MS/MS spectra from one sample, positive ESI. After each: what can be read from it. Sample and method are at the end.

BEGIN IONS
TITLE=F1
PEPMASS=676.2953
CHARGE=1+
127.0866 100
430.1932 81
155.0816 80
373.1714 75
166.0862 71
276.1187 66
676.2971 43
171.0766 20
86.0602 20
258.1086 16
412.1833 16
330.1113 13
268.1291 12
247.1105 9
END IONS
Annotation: Ion C27H46N7O11S+, likely [M+H]+ of C27H45N7O11S; structure open. Class: Polypeptides. It comes off at 0.8 min.
Assigned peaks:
- 86.0602 = C4H8NO+
- 127.0866 = C6H11N2O+
- 155.0816 = C7H11N2O2+
- 171.0766 = C7H11N2O3+
- 258.1086 = C10H16N3O5+
- 268.1291 = C12H18N3O4+
- 276.1187 = C10H18N3O6+
- 430.1932 = C17H28N5O8+
- 676.2971 = precursor

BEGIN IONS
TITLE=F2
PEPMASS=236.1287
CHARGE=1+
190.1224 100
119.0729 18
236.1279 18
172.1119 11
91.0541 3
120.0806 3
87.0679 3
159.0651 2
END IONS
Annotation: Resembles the [M+H]+ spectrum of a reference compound (CC(O)CNC(Cc1ccccc1)C(=O)O, m/z 224.1281); the precursor differs by +C. Ion C13H18NO3+, neutral C13H17NO3. The link is tentative. It comes off at 1.1 min.
Assigned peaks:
- 91.0541 = C7H7+ (C6H11NO3 lost)
- 120.0806 = C8H10N+ (C5H8O3 lost)
- 172.1119 = C12H14N+ (CH2O2 + H2O lost)
- 190.1224 = C12H16NO+ (CH2O2 lost)
- 236.1279 = precursor

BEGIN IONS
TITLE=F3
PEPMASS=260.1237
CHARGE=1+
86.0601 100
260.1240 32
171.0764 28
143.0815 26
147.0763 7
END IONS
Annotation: Ion C10H18N3O5+, likely [M+H]+ of C10H17N3O5; structure open. Class: Carboxylic acids and derivatives. It comes off at 1.4 min.
Possible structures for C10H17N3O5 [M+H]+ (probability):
- CC(NC(=O)CNC(=O)C1CC(O)CN1)C(=O)O (in silico) 0.22
- not listed 0.78
Assigned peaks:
- 86.0601 = C4H8NO+ (C6H10N2O4 lost)
- 143.0815 = C6H11N2O2+ (C4H7NO3 lost)
- 147.0763 = C5H11N2O3+ (C5H7NO2 lost)
- 171.0764 = C7H11N2O3+ (C3H7NO2 lost)
- 260.1240 = precursor

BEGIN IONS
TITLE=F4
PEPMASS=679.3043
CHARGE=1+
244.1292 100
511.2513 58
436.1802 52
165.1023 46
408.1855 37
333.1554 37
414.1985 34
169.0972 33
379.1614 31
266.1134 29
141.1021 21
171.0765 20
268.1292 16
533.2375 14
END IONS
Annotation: Ion C29H43N8O11+, likely [M+H]+ of C29H42N8O11; structure open. It comes off at 1.5 min.
Assigned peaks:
- 141.1021 = C7H13N2O+
- 165.1023 = C9H13N2O+
- 169.0972 = C8H13N2O2+
- 171.0765 = C7H11N2O3+
- 244.1292 = C10H18N3O4+
- 266.1134 = C12H16N3O4+
- 268.1292 = C12H18N3O4+
- 511.2513 = C22H35N6O8+ (C7H8N2O3 lost)

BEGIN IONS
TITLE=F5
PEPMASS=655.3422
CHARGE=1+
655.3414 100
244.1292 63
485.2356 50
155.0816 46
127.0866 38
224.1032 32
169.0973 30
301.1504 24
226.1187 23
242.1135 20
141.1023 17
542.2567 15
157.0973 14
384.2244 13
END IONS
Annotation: Ion C28H47N8O10+, likely [M+H]+ of C28H46N8O10; structure open. It comes off at 1.7 min.
Assigned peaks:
- 127.0866 = C6H11N2O+
- 141.1023 = C7H13N2O+
- 155.0816 = C7H11N2O2+
- 157.0973 = C7H13N2O2+
- 169.0973 = C8H13N2O2+
- 224.1032 = C10H14N3O3+
- 226.1187 = C10H16N3O3+
- 242.1135 = C10H16N3O4+
- 244.1292 = C10H18N3O4+
- 485.2356 = C20H33N6O8+ (C8H14N2O2 lost)
- 542.2567 = C22H36N7O9+ (C6H11NO lost)
- 655.3414 = precursor

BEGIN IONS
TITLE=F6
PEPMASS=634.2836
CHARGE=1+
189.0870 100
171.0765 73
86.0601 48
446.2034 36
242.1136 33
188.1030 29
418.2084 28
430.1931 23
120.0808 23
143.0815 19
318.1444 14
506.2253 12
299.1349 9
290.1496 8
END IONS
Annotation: Ion C28H40N7O10+, likely [M+H]+ of C28H39N7O10; structure open. It comes off at 1.8 min.
Assigned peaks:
- 86.0601 = C4H8NO+
- 120.0808 = C8H10N+
- 143.0815 = C6H11N2O2+
- 171.0765 = C7H11N2O3+
- 188.1030 = C7H14N3O3+
- 189.0870 = C7H13N2O4+
- 242.1136 = C10H16N3O4+
- 290.1496 = C15H20N3O3+
- 318.1444 = C16H20N3O4+
- 430.1931 = C17H28N5O8+
- 506.2253 = C23H32N5O8+ (C5H8N2O2 lost)

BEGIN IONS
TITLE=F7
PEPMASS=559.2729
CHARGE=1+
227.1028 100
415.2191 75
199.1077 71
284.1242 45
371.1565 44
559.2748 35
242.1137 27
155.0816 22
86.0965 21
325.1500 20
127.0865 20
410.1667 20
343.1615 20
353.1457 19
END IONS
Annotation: Ion C23H39N6O10+, likely [M+H]+ of C23H38N6O10; structure open. Class: Polypeptides. It comes off at 1.9 min.
Assigned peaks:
- 86.0965 = C5H12N+
- 127.0865 = C6H11N2O+
- 155.0816 = C7H11N2O2+
- 199.1077 = C9H15N2O3+
- 227.1028 = C10H15N2O4+
- 242.1137 = C10H16N3O4+
- 284.1242 = C12H18N3O5+
- 371.1565 = C15H23N4O7+ (C8H16N2O3 lost)
- 410.1667 = C17H24N5O7+ (C6H15NO3 lost)
- 415.2191 = C18H31N4O7+ (C5H8N2O3 lost)
- 559.2748 = precursor

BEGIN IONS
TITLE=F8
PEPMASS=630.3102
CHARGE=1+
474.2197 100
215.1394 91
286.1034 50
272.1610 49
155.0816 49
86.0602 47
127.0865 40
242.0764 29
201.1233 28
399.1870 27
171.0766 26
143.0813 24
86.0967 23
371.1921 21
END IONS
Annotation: Ion C26H44N7O11+, likely [M+H]+ of C26H43N7O11; structure open. Class: Carboxylic acids and derivatives. It comes off at 1.9 min.
Assigned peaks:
- 86.0602 = C4H8NO+
- 86.0967 = C5H12N+
- 127.0865 = C6H11N2O+
- 143.0813 = C6H11N2O2+
- 155.0816 = C7H11N2O2+
- 171.0766 = C7H11N2O3+
- 201.1233 = C9H17N2O3+
- 215.1394 = C10H19N2O3+
- 286.1034 = C11H16N3O6+
- 474.2197 = C19H32N5O9+ (C7H12N2O2 lost)

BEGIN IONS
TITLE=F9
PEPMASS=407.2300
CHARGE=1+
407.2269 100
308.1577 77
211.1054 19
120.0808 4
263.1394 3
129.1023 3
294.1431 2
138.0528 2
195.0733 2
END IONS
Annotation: Unknown. It comes off at 2.0 min.

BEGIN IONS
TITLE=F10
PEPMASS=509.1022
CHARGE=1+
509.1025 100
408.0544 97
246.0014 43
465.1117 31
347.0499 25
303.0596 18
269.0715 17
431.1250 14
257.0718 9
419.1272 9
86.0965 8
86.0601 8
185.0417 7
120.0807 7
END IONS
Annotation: Ion C20H26N2NaO8S2+, likely [M+Na]+ of C20H26N2O8S2; structure open. Class: Carboxylic acids and derivatives. This ion alone may not settle the call. It comes off at 2.2 min.
Assigned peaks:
- 86.0601 = C4H8NO+
- 86.0965 = C5H12N+
- 120.0807 = C8H10N+
- 347.0499 = C14H16N2NaO3S2+ (C6H10O5 lost)
- 408.0544 = C16H19NNaO6S2+ (C4H7NO2 lost)
- 419.1272 = C20H23N2O6S+ (H3NaO2S lost)
- 431.1250 = C19H24N2NaO6S+ (CH2O2S lost)
- 465.1117 = C19H26N2NaO6S2+ (CO2 lost)
- 509.1025 = precursor

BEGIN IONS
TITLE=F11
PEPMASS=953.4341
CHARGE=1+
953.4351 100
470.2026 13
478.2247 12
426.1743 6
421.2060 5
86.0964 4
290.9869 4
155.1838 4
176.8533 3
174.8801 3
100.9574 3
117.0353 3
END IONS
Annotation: Unknown. It comes off at 2.4 min.

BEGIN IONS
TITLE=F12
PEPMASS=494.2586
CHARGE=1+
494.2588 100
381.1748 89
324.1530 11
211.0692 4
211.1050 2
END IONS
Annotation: Ion C21H37N5NaO7+, likely [M+Na]+ of C21H37N5O7; structure open. It comes off at 2.4 min.
Assigned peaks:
- 211.0692 = C7H12N2NaO4+
- 324.1530 = C13H23N3NaO5+ (C8H14N2O2 lost)
- 381.1748 = C15H26N4NaO6+ (C6H11NO lost)
- 494.2588 = precursor

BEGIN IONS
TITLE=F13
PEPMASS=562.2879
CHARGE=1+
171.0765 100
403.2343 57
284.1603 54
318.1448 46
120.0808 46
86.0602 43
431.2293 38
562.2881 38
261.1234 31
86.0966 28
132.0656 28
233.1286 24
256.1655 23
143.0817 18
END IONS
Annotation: Ion C27H40N5O8+, likely [M+H]+ of C27H39N5O8; structure open. Class: Carboxylic acids and derivatives. It comes off at 2.4 min.
Assigned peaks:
- 86.0602 = C4H8NO+
- 86.0966 = C5H12N+
- 120.0808 = C8H10N+
- 132.0656 = C5H10NO3+
- 143.0817 = C6H11N2O2+
- 171.0765 = C7H11N2O3+
- 233.1286 = C13H17N2O2+
- 256.1655 = C12H22N3O3+
- 261.1234 = C14H17N2O3+
- 284.1603 = C13H22N3O4+
- 318.1448 = C16H20N3O4+
- 431.2293 = C22H31N4O5+ (C5H9NO3 lost)
- 562.2881 = precursor

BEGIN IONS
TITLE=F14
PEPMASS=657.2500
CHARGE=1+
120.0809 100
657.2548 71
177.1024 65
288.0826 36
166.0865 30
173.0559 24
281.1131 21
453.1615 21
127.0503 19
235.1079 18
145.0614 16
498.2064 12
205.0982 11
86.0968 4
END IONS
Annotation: Ion C30H37N6O11+, likely [M+H]+ of C30H36N6O11; structure open. Class: Polypeptides. It comes off at 2.5 min.
Possible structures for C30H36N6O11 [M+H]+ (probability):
- NCC(=O)NC(Cc1ccccc1)C(=O)NC(CC(=O)O)C(=O)NCC(=O)NC(CC(=O)O)C(=O)NC(Cc1ccccc1)C(=O)O (in silico) 0.20
- NC(Cc1ccccc1)C(=O)NCC(=O)NC(CC(=O)O)C(=O)NCC(=O)NC(CC(=O)O)C(=O)NC(Cc1ccccc1)C(=O)O (in silico) 0.03
- not listed 0.77
Assigned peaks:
- 86.0968 = C5H12N+
- 120.0809 = C8H10N+
- 127.0503 = C5H7N2O2+
- 145.0614 = C5H9N2O3+
- 166.0865 = C9H12NO2+
- 173.0559 = C6H9N2O4+
- 177.1024 = C10H13N2O+
- 205.0982 = C11H13N2O2+
- 235.1079 = C12H15N2O3+
- 281.1131 = C13H17N2O5+
- 288.0826 = C10H14N3O7+
- 453.1615 = C19H25N4O9+
- 498.2064 = C20H30N6O9+•
- 657.2548 = precursor

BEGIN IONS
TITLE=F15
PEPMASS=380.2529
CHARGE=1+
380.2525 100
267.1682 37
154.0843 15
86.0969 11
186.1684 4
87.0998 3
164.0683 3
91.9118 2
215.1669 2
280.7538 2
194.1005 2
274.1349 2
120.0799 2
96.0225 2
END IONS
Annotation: Ion C18H35N3NaO4+, likely [M+Na]+ of C18H35N3O4; structure open. It comes off at 2.6 min.
Possible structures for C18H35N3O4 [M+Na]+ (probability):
- Leu-Ile-Ile, CCC(C)C(NC(=O)C(NC(=O)C(N)CC(C)C)C(C)CC)C(=O)O 0.04
- Leu-Leu-Ile, CCC(C)C(NC(=O)C(CC(C)C)NC(=O)C(N)CC(C)C)C(=O)O 0.04
- Leu-leu-leu, CC(C)CC(N)C(=O)NC(CC(C)C)C(=O)NC(CC(C)C)C(=O)O 0.04
- Ile-Leu-Ile, CCC(C)C(N)C(=O)NC(CC(C)C)C(=O)NC(C(=O)O)C(C)CC 0.03
- not listed 0.85
Assigned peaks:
- 86.0969 = C5H12N+
- 120.0799 = C8H10N+
- 154.0843 = C6H13NNaO2+
- 164.0683 = C7H11NNaO2+
- 267.1682 = C12H24N2NaO3+ (C6H11NO lost)
- 380.2525 = precursor

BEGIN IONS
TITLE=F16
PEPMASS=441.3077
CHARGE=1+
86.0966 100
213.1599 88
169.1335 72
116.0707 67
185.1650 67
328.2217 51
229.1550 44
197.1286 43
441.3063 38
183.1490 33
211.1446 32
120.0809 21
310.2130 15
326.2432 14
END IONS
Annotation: Ion C22H41N4O5+, likely [M+H]+ of C22H40N4O5; structure open. It comes off at 2.6 min.
Assigned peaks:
- 86.0966 = C5H12N+
- 116.0707 = C5H10NO2+
- 120.0809 = C8H10N+
- 169.1335 = C9H17N2O+
- 183.1490 = C10H19N2O+
- 185.1650 = C10H21N2O+
- 197.1286 = C10H17N2O2+
- 211.1446 = C11H19N2O2+
- 213.1599 = C11H21N2O2+
- 229.1550 = C11H21N2O3+
- 310.2130 = C16H28N3O3+ (C6H13NO2 lost)
- 326.2432 = C17H32N3O3+ (C5H9NO2 lost)
- 441.3063 = precursor

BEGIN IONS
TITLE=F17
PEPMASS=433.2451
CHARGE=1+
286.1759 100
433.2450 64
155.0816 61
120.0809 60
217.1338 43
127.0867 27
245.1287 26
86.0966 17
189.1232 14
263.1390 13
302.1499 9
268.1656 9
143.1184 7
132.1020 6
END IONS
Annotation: Ion C22H33N4O5+, likely [M+H]+ of C22H32N4O5; structure open. Class: Polypeptides. It comes off at 2.6 min.
Possible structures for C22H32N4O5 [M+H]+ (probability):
- CCC(C)C(NC(=O)CNC(=O)C1CCCN1C(=O)C(N)Cc1ccccc1)C(=O)O (in silico) 0.09
- CC(C)CC(NC(=O)CNC(=O)C1CCCN1C(=O)C(N)Cc1ccccc1)C(=O)O (in silico) 0.05
- not listed 0.86
Assigned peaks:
- 86.0966 = C5H12N+
- 120.0809 = C8H10N+
- 127.0867 = C6H11N2O+
- 132.1020 = C6H14NO2+
- 143.1184 = C7H15N2O+
- 155.0816 = C7H11N2O2+
- 189.1232 = C8H17N2O3+
- 217.1338 = C13H17N2O+
- 245.1287 = C14H17N2O2+ (C8H16N2O3 lost)
- 263.1390 = C14H19N2O3+ (C8H14N2O2 lost)
- 268.1656 = C13H22N3O3+ (C9H11NO2 lost)
- 286.1759 = C13H24N3O4+ (C9H9NO lost)
- 302.1499 = C16H20N3O3+ (C6H13NO2 lost)
- 433.2450 = precursor

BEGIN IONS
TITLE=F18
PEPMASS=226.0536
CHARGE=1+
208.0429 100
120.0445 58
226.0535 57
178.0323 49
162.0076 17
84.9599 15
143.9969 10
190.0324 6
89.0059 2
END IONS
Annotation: Ion C10H12NO3S+, likely [M+H]+ of C10H11NO3S; structure open. It comes off at 2.8 min.
Possible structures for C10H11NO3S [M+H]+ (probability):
- OCC1N=C(c2ccccc2O)SC1O (in silico) 0.05
- Oc1ccccc1C1=NC(C(O)O)CS1 (in silico) 0.04
- OCC1(O)CSC(c2ccccc2O)=N1 (in silico) 0.03
- not listed 0.88
Assigned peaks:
- 120.0445 = C7H6NO+ (C3H6O2S lost)
- 178.0323 = C9H8NOS+ (CH4O2 lost)
- 190.0324 = C10H8NOS+ (2 H2O lost)
- 208.0429 = C10H10NO2S+ (H2O lost)
- 226.0535 = precursor

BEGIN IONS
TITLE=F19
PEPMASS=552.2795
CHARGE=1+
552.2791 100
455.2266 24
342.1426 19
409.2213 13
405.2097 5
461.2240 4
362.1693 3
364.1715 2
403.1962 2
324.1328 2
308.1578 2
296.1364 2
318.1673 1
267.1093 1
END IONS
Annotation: Ion C27H39N5NaO6+, likely [M+Na]+ of C27H39N5O6; structure open. Class: Polypeptides. It comes off at 2.8 min.
Possible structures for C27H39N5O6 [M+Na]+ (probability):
- CC(C)CC(NC(=O)CNC(=O)C1CCCN1C(=O)C(N)Cc1ccccc1)C(=O)N1CCCC1C(=O)O (in silico) 0.05
- CCC(C)C(NC(=O)CNC(=O)C1CCCN1C(=O)C(N)Cc1ccccc1)C(=O)N1CCCC1C(=O)O (in silico) 0.05
- not listed 0.90
Assigned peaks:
- 267.1093 = C11H15N4O4+
- 324.1328 = C16H19N3NaO3+
- 342.1426 = C16H21N3NaO4+
- 362.1693 = C16H25N3NaO5+ (C11H14N2O lost)
- 364.1715 = C15H25N4NaO5+•
- 403.1962 = C18H28N4NaO5+ (C9H11NO lost)
- 405.2097 = C18H30N4NaO5+ (C9H9NO lost)
- 409.2213 = C21H30N4NaO3+ (C6H9NO3 lost)
- 455.2266 = C22H32N4NaO5+ (C5H7NO lost)
- 461.2240 = C20H32N5NaO6+•
- 552.2791 = precursor

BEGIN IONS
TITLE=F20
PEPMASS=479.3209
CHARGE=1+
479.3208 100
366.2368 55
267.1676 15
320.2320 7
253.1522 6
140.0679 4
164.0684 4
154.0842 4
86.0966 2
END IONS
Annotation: Ion C23H44N4NaO5+, likely [M+Na]+ of C23H44N4O5; structure open. It comes off at 2.8 min.
Assigned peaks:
- 86.0966 = C5H12N+
- 140.0679 = C5H11NNaO2+
- 154.0842 = C6H13NNaO2+
- 164.0684 = C7H11NNaO2+
- 253.1522 = C11H22N2NaO3+
- 267.1676 = C12H24N2NaO3+
- 320.2320 = C16H31N3NaO2+ (C7H13NO3 lost)
- 366.2368 = C17H33N3NaO4+ (C6H11NO lost)
- 479.3208 = precursor

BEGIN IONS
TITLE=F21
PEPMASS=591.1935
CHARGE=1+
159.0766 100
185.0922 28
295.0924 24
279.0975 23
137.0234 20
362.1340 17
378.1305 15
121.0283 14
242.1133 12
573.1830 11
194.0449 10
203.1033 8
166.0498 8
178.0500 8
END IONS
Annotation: Ion C26H31N4O12+, likely [M+H]+ of C26H30N4O12; structure open. It comes off at 2.9 min.
Possible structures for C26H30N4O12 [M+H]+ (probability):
- CC(O)C(NC(=O)CNC(=O)c1cccc(O)c1O)C(=O)OC(C)C(NC(=O)CNC(=O)c1ccccc1O)C(=O)O (in silico) 0.11
- CC(O)C(NC(=O)CNC(=O)c1cccc(O)c1O)C(=O)OC(C)C(NC(=O)CNC(=O)c1cccc(O)c1)C(=O)O (in silico) 0.03
- not listed 0.86
Assigned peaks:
- 121.0283 = C7H5O2+
- 137.0234 = C7H5O3+
- 159.0766 = C6H11N2O3+
- 166.0498 = C8H8NO3+
- 178.0500 = C9H8NO3+
- 185.0922 = C8H13N2O3+
- 194.0449 = C9H8NO4+
- 203.1033 = C8H15N2O4+
- 242.1133 = C10H16N3O4+
- 279.0975 = C13H15N2O5+
- 295.0924 = C13H15N2O6+
- 362.1340 = C17H20N3O6+
- 378.1305 = C17H20N3O7+
- 573.1830 = C26H29N4O11+ (H2O lost)

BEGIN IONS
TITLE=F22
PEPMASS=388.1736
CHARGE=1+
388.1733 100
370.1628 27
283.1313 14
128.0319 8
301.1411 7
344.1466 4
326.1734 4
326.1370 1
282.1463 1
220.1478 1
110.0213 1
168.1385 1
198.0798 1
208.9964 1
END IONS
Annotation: Ion C19H27NNaO6+, likely [M+Na]+ of C19H27NO6; structure open. It comes off at 2.9 min.
Assigned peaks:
- 128.0319 = C3H7NNaO3+
- 282.1463 = C16H21NNaO2+ (C3H6O4 lost)
- 283.1313 = C16H20NaO3+ (C3H7NO3 lost)
- 301.1411 = C16H22NaO4+ (C3H5NO2 lost)
- 326.1370 = C17H21NNaO4+ (C2H6O2 lost)
- 326.1734 = C18H25NNaO3+ (CH2O3 lost)
- 344.1466 = C17H23NNaO5+ (C2H4O lost)
- 370.1628 = C19H25NNaO5+ (H2O lost)
- 388.1733 = precursor

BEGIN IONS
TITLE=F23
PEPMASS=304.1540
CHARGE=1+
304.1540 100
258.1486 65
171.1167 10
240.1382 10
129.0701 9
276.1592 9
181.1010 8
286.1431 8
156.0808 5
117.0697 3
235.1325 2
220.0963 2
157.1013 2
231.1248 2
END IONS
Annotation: The ion is C17H22NO4+. It comes off at 2.9 min.
Assigned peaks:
- 117.0697 = C9H9+ (C8H13NO4 lost)
- 129.0701 = C10H9+ (C7H13NO4 lost)
- 156.0808 = C11H10N+ (C6H12O4 lost)
- 171.1167 = C13H15+ (C4H7NO4 lost)
- 181.1010 = C14H13+ (C3H9NO4 lost)
- 240.1382 = C16H18NO+ (CH2O2 + H2O lost)
- 258.1486 = C16H20NO2+ (CH2O2 lost)
- 276.1592 = C16H22NO3+ (CO lost)
- 286.1431 = C17H20NO3+ (H2O lost)
- 304.1540 = precursor

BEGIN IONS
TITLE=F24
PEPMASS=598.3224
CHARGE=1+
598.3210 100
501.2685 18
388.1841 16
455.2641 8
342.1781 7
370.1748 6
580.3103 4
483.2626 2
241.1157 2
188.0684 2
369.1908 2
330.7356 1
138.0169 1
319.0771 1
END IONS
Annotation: Ion C29H45N5NaO7+, likely [M+Na]+ of C29H45N5O7; structure open. Class: Polypeptides. It comes off at 3.1 min.
Assigned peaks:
- 138.0169 = C4H5NNaO3+
- 188.0684 = C9H11NNaO2+
- 241.1157 = C9H18N2NaO4+
- 370.1748 = C18H25N3NaO4+
- 501.2685 = C24H38N4NaO6+ (C5H7NO lost)
- 580.3103 = C29H43N5NaO6+ (H2O lost)
- 598.3210 = precursor

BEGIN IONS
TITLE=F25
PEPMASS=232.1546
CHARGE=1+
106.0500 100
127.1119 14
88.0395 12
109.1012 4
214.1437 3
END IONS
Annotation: The ion is C11H22NO4+. Class: Carboxylic acids and derivatives. It comes off at 3.2 min.
Assigned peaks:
- 88.0395 = C3H6NO2+ (C8H16O2 lost)
- 106.0500 = C3H8NO3+ (C8H14O lost)
- 127.1119 = C8H15O+ (C3H7NO3 lost)

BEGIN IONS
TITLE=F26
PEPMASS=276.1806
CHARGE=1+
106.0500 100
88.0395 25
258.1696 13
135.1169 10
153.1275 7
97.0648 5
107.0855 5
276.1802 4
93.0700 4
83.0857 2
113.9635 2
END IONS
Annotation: Ion C13H26NO5+, likely [M+H]+ of C13H25NO5; structure open. Class: Carboxylic acids and derivatives. It comes off at 3.4 min.
Possible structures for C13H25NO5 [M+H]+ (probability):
- 3-hydroxydecanoyl serine, CCCCCCCC(O)CC(=O)NC(CO)C(=O)O 0.20
- not listed 0.80
Assigned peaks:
- 88.0395 = C3H6NO2+ (C10H20O3 lost)
- 93.0700 = C7H9+ (C6H17NO5 lost)
- 97.0648 = C6H9O+ (C7H17NO4 lost)
- 106.0500 = C3H8NO3+ (C10H18O2 lost)
- 107.0855 = C8H11+ (C5H15NO5 lost)
- 135.1169 = C10H15+ (C3H11NO5 lost)
- 153.1275 = C10H17O+ (C3H9NO4 lost)
- 258.1696 = C13H24NO4+ (H2O lost)
- 276.1802 = precursor

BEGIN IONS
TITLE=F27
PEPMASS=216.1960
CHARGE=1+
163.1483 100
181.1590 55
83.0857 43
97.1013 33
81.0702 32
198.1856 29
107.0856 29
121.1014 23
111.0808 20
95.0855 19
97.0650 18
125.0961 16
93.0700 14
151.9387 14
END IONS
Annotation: The ion is C12H26NO2+. It comes off at 3.4 min.
Assigned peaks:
- 81.0702 = C6H9+ (C6H17NO2 lost)
- 83.0857 = C6H11+ (C6H15NO2 lost)
- 93.0700 = C7H9+ (C5H17NO2 lost)
- 95.0855 = C7H11+ (C5H15NO2 lost)
- 97.0650 = C6H9O+ (C6H17NO lost)
- 97.1013 = C7H13+ (C5H13NO2 lost)
- 107.0856 = C8H11+ (C4H15NO2 lost)
- 111.0808 = C7H11O+ (C5H15NO lost)
- 121.1014 = C9H13+ (C3H13NO2 lost)
- 163.1483 = C12H19+ (2 H2O + NH3 lost)
- 181.1590 = C12H21O+ (H2O + NH3 lost)
- 198.1856 = C12H24NO+ (H2O lost)

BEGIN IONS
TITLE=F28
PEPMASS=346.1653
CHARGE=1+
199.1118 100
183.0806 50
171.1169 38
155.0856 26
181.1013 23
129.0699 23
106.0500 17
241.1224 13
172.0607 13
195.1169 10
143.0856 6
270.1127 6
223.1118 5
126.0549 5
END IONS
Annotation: The ion is C19H24NO5+. Class: Carboxylic acids and derivatives. It comes off at 3.4 min.
Assigned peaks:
- 106.0500 = C3H8NO3+
- 126.0549 = C6H8NO2+
- 129.0699 = C10H9+
- 143.0856 = C11H11+
- 155.0856 = C12H11+ (C7H13NO5 lost)
- 171.1169 = C13H15+ (C6H9NO5 lost)
- 172.0607 = C7H10NO4+ (C12H14O lost)
- 181.1013 = C14H13+ (C5H11NO5 lost)
- 183.0806 = C13H11O+ (C6H13NO4 lost)
- 195.1169 = C15H15+ (C4H9NO5 lost)
- 199.1118 = C14H15O+ (C5H9NO4 lost)
- 223.1118 = C16H15O+ (C3H9NO4 lost)
- 241.1224 = C16H17O2+ (C3H7NO3 lost)
- 270.1127 = C16H16NO3+ (C3H8O2 lost)

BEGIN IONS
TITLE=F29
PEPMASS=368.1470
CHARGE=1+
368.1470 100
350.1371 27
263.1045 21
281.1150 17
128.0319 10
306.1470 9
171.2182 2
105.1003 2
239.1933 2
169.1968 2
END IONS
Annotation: The ion is C19H23NNaO5+. Class: Carboxylic acids and derivatives. This ion alone may not settle the call. It comes off at 3.4 min.
Assigned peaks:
- 128.0319 = C3H7NNaO3+
- 263.1045 = C16H16NaO2+ (C3H7NO3 lost)
- 281.1150 = C16H18NaO3+ (C3H5NO2 lost)
- 306.1470 = C18H21NNaO2+ (CH2O3 lost)
- 350.1371 = C19H21NNaO4+ (H2O lost)
- 368.1470 = precursor

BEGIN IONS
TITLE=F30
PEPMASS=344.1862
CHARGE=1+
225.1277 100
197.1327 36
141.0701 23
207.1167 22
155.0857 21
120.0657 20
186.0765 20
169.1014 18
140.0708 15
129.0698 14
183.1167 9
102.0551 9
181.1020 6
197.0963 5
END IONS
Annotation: Tentative composition C20H26NO4+. It comes off at 3.5 min.
Assigned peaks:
- 102.0551 = C4H8NO2+
- 120.0657 = C4H10NO3+
- 129.0698 = C10H9+
- 140.0708 = C7H10NO2+
- 141.0701 = C11H9+
- 155.0857 = C12H11+ (C8H15NO4 lost)
- 169.1014 = C13H13+ (C7H13NO4 lost)
- 181.1020 = C14H13+ (C6H13NO4 lost)
- 183.1167 = C14H15+ (C6H11NO4 lost)
- 186.0765 = C8H12NO4+ (C12H14 lost)
- 197.0963 = C14H13O+ (C6H13NO3 lost)
- 197.1327 = C15H17+ (C5H9NO4 lost)
- 207.1167 = C16H15+ (C4H11NO4 lost)
- 225.1277 = C16H17O+ (C4H9NO3 lost)

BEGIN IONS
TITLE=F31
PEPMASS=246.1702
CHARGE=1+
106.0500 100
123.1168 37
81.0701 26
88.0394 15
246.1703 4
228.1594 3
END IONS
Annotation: The ion is C12H24NO4+. Class: Carboxylic acids and derivatives. It comes off at 3.5 min.
Assigned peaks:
- 81.0701 = C6H9+ (C6H15NO4 lost)
- 88.0394 = C3H6NO2+ (C9H18O2 lost)
- 106.0500 = C3H8NO3+ (C9H16O lost)
- 123.1168 = C9H15+ (C3H9NO4 lost)
- 246.1703 = precursor

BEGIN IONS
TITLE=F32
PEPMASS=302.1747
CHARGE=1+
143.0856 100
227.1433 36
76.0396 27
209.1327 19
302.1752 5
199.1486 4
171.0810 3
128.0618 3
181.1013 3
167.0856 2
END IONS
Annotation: Tentative composition C18H24NO3+. It comes off at 3.6 min.
Assigned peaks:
- 76.0396 = C2H6NO2+
- 143.0856 = C11H11+ (C7H13NO3 lost)
- 199.1486 = C15H19+ (C3H5NO3 lost)
- 209.1327 = C16H17+ (C2H7NO3 lost)
- 227.1433 = C16H19O+ (C2H5NO2 lost)
- 302.1752 = precursor

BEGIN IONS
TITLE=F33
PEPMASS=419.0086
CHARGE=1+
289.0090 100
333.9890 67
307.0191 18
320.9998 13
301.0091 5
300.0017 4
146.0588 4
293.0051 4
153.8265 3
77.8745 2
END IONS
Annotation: Unknown. It comes off at 3.8 min.

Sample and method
Source: Pseudomonas sp. 1606 and Bacillus
Mass spectrometer: Q Exactive
Preparation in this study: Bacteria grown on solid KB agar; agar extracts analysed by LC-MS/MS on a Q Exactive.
Strain: FZB42
Time: 48 h
Data set: Pseud Bac interaction
